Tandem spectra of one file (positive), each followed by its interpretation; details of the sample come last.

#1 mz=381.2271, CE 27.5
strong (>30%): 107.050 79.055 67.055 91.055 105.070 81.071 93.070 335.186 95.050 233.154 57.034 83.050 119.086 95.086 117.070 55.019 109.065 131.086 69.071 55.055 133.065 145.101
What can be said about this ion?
Ion formula C21H33O6+; adduct and structure open. Estimated probability 0.97.
Peaks: 55.019 C3H3O+; 55.055 C4H7+; 57.034 C3H5O+; 67.055 C5H7+; 69.071 C5H9+; 79.055 C6H7+; 81.071 C6H9+; 83.050 C5H7O+; 91.055 C7H7+; 93.070 C7H9+; 95.050 C6H7O+; 95.086 C7H11+; 105.070 C8H9+; 107.050 C7H7O+; 109.065 C7H9O+; 117.070 C9H9+; 119.086 C9H11+; 131.086 C10H11+; 133.065 C9H9O+; 145.101 C11H13+; 233.154 C15H21O2+; 335.186 C19H27O5+ (loss of C2H6O)

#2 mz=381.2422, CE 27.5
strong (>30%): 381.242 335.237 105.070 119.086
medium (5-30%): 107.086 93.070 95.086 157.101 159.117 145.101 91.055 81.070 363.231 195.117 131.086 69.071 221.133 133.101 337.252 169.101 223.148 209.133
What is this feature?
Ion formula C25H33O3+; adduct and structure open. Estimated probability 1.00.
Peaks: 69.071 C5H9+; 81.070 C6H9+; 91.055 C7H7+; 93.070 C7H9+; 95.086 C7H11+; 105.070 C8H9+; 107.086 C8H11+; 119.086 C9H11+; 131.086 C10H11+; 133.101 C10H13+; 145.101 C11H13+; 157.101 C12H13+; 159.117 C12H15+; 169.101 C13H13+; 195.117 C15H15+; 209.133 C16H17+; 221.133 C17H17+; 223.148 C17H19+; 335.237 C24H31O+ (loss of CH2O2); 337.252 C24H33O+ (loss of CO2); 363.231 C25H31O2+ (loss of H2O); 381.242 C25H33O3+ precursor

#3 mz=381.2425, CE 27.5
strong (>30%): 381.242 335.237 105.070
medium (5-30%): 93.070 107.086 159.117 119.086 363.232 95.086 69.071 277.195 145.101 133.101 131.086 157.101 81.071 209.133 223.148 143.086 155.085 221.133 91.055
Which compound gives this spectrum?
Ion formula C25H33O3+; adduct and structure open. Estimated probability 1.00.
Peaks: 69.071 C5H9+; 81.071 C6H9+; 91.055 C7H7+; 93.070 C7H9+; 95.086 C7H11+; 105.070 C8H9+; 107.086 C8H11+; 119.086 C9H11+; 131.086 C10H11+; 133.101 C10H13+; 143.086 C11H11+; 145.101 C11H13+; 155.085 C12H11+; 157.101 C12H13+; 159.117 C12H15+; 209.133 C16H17+; 221.133 C17H17+; 223.148 C17H19+; 277.195 C21H25+; 335.237 C24H31O+ (loss of CH2O2); 363.232 C25H31O2+ (loss of H2O); 381.242 C25H33O3+ precursor

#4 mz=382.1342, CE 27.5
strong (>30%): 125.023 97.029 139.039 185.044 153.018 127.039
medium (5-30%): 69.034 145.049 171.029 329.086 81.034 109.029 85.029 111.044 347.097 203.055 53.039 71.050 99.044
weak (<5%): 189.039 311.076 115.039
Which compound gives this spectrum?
Likely formula C14H20O11 ([M+NH4]+, ion C14H24NO11+). Estimated probability 0.99.
Peaks: 53.039 C4H5+; 69.034 C4H5O+; 71.050 C4H7O+; 81.034 C5H5O+; 85.029 C4H5O2+; 97.029 C5H5O2+; 99.044 C5H7O2+; 109.029 C6H5O2+; 111.044 C6H7O2+; 115.039 C5H7O3+; 125.023 C6H5O3+; 127.039 C6H7O3+; 139.039 C7H7O3+; 145.049 C6H9O4+; 153.018 C7H5O4+; 171.029 C7H7O5+; 185.044 C8H9O5+; 189.039 C7H9O6+; 203.055 C8H11O6+; 311.076 C14H15O8+ (loss of H9NO3); 329.086 C14H17O9+ (loss of 2 H2O + NH3); 347.097 C14H19O10+ (loss of H2O + NH3)

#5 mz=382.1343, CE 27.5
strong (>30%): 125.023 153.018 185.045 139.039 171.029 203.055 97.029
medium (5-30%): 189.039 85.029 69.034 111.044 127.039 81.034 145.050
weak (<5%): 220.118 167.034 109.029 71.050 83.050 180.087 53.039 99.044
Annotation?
Likely formula C14H20O11 ([M+NH4]+, ion C14H24NO11+). Estimated probability 0.99.
Peaks: 69.034 C4H5O+; 81.034 C5H5O+; 85.029 C4H5O2+; 97.029 C5H5O2+; 109.029 C6H5O2+; 111.044 C6H7O2+; 125.023 C6H5O3+; 127.039 C6H7O3+; 139.039 C7H7O3+; 145.050 C6H9O4+; 153.018 C7H5O4+; 167.034 C8H7O4+; 171.029 C7H7O5+; 185.045 C8H9O5+; 189.039 C7H9O6+; 203.055 C8H11O6+; 220.118 C9H18NO5+

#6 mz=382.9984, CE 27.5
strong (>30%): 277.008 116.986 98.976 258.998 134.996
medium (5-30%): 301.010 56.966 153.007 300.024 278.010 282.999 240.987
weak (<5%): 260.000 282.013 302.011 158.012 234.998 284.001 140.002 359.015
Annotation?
No annotation.

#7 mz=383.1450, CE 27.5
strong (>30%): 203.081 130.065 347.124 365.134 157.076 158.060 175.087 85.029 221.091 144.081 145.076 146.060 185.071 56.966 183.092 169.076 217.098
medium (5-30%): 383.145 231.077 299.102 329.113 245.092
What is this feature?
Ion formula C17H23N2O8+; adduct and structure open. Estimated probability 0.91.
Peaks: 85.029 C4H5O2+; 130.065 C9H8N+; 144.081 C10H10N+; 145.076 C9H9N2+; 146.060 C9H8NO+; 157.076 C10H9N2+; 158.060 C10H8NO+; 169.076 C11H9N2+; 175.087 C10H11N2O+; 183.092 C12H11N2+; 185.071 C11H9N2O+; 203.081 C11H11N2O2+; 217.098 C12H13N2O2+; 221.091 C11H13N2O3+; 231.077 C12H11N2O3+; 245.092 C13H13N2O3+; 299.102 C16H15N2O4+ (loss of CH8O4); 329.113 C17H17N2O5+ (loss of 3 H2O); 347.124 C17H19N2O6+ (loss of 2 H2O); 365.134 C17H21N2O7+ (loss of H2O); 383.145 C17H23N2O8+ precursor

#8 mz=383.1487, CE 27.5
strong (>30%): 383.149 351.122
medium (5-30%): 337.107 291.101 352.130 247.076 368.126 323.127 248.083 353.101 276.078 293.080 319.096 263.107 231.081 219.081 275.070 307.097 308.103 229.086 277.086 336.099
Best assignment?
Ion formula C22H23O6+; adduct and structure open. Estimated probability 1.00.
Peaks: 219.081 C16H11O+; 229.086 C14H13O3+; 231.081 C17H11O+; 247.076 C17H11O2+; 248.083 C17H12O2+•; 263.107 C18H15O2+; 276.078 C18H12O3+•; 277.086 C18H13O3+; 291.101 C19H15O3+ (loss of C3H8O3); 293.080 C18H13O4+ (loss of C4H10O2); 307.097 C19H15O4+ (loss of C3H8O2); 319.096 C20H15O4+ (loss of C2H8O2); 336.099 C20H16O5+•; 337.107 C20H17O5+ (loss of C2H6O); 351.122 C21H19O5+ (loss of CH4O); 352.130 C21H20O5+•; 368.126 C21H20O6+•; 383.149 C22H23O6+ precursor

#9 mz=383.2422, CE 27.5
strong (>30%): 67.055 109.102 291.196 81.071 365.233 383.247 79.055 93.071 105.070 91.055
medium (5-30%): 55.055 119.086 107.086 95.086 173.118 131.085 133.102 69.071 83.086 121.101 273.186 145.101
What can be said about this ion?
Ion formula C21H35O6+; adduct and structure open. Estimated probability 1.00.
Peaks: 55.055 C4H7+; 67.055 C5H7+; 69.071 C5H9+; 79.055 C6H7+; 81.071 C6H9+; 83.086 C6H11+; 91.055 C7H7+; 93.071 C7H9+; 95.086 C7H11+; 105.070 C8H9+; 107.086 C8H11+; 109.102 C8H13+; 119.086 C9H11+; 121.101 C9H13+; 131.085 C10H11+; 133.102 C10H13+; 145.101 C11H13+; 173.118 C9H17O3+; 291.196 C18H27O3+ (loss of C3H8O3); 365.233 C21H33O5+ (loss of H2O); 383.247 C21H35O6+ precursor

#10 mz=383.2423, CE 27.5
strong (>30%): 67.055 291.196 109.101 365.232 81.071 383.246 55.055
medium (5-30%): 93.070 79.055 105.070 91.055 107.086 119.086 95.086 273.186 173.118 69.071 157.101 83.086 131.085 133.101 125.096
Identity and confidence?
Ion formula C21H35O6+; adduct and structure open. Estimated probability 1.00.
Peaks: 55.055 C4H7+; 67.055 C5H7+; 69.071 C5H9+; 79.055 C6H7+; 81.071 C6H9+; 83.086 C6H11+; 91.055 C7H7+; 93.070 C7H9+; 95.086 C7H11+; 105.070 C8H9+; 107.086 C8H11+; 109.101 C8H13+; 119.086 C9H11+; 125.096 C8H13O+; 131.085 C10H11+; 133.101 C10H13+; 157.101 C12H13+; 173.118 C9H17O3+; 273.186 C18H25O2+; 291.196 C18H27O3+ (loss of C3H8O3); 365.232 C21H33O5+ (loss of H2O); 383.246 C21H35O6+ precursor

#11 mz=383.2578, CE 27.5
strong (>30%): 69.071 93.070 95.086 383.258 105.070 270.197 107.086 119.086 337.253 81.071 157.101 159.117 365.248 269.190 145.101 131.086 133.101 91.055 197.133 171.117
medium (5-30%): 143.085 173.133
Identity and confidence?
Ion formula C25H35O3+; adduct and structure open. Likely class: Steroids and steroid derivatives. Estimated probability 0.99.
Peaks: 69.071 C5H9+; 81.071 C6H9+; 91.055 C7H7+; 93.070 C7H9+; 95.086 C7H11+; 105.070 C8H9+; 107.086 C8H11+; 119.086 C9H11+; 131.086 C10H11+; 133.101 C10H13+; 143.085 C11H11+; 145.101 C11H13+; 157.101 C12H13+; 159.117 C12H15+; 171.117 C13H15+; 173.133 C13H17+; 197.133 C15H17+; 269.190 C19H25O+; 270.197 C19H26O+•; 337.253 C24H33O+ (loss of CH2O2); 365.248 C25H33O2+ (loss of H2O); 383.258 C25H35O3+ precursor

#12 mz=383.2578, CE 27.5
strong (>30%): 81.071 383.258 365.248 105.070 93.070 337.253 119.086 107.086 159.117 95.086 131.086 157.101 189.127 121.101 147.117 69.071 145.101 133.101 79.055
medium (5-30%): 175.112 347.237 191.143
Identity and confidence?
Ion formula C25H35O3+; adduct and structure open. Likely class: Steroids and steroid derivatives. Estimated probability 0.99.
Peaks: 69.071 C5H9+; 79.055 C6H7+; 81.071 C6H9+; 93.070 C7H9+; 95.086 C7H11+; 105.070 C8H9+; 107.086 C8H11+; 119.086 C9H11+; 121.101 C9H13+; 131.086 C10H11+; 133.101 C10H13+; 145.101 C11H13+; 147.117 C11H15+; 157.101 C12H13+; 159.117 C12H15+; 175.112 C12H15O+; 189.127 C13H17O+; 191.143 C13H19O+; 337.253 C24H33O+ (loss of CH2O2); 347.237 C25H31O+ (loss of 2 H2O); 365.248 C25H33O2+ (loss of H2O); 383.258 C25H35O3+ precursor

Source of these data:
Study organism: Liriodendron chinense
Acquired on: Q Exactive
Dataset: Reference metabolome of Liriodendron chinense, several tissues, redundant spectra removed
